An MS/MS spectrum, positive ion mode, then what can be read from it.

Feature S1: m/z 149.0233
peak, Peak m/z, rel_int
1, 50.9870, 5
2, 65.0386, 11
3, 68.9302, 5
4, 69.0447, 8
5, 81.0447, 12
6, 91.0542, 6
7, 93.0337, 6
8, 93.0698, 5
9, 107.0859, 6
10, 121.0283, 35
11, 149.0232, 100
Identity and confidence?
Ion formula C8H5O3+; adduct and structure open. (p = 0.99). RT = 815 s

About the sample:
Species: Bacteroides thetaiotaomicron
Study design: Gut bacterium Bacteroides thetaiotaomicron was grown with alkyne-labelled palmitic acid to trace its sphingolipids to mouse host tissues. Wild-type and a sphingolipid-null mutant were compared for lipid transfer and effects on skin. These runs are bacterial culture MS analyses with isotope-labelled and alkyne-labelled precursors.
This injection: genotype: wild type; treatment: alkyne palmitic acid; strain: VPI-5482; method: positive mode, data-dependent MS2
Study: Labeled B. thetaiotaomicron sphingolipids and host systems
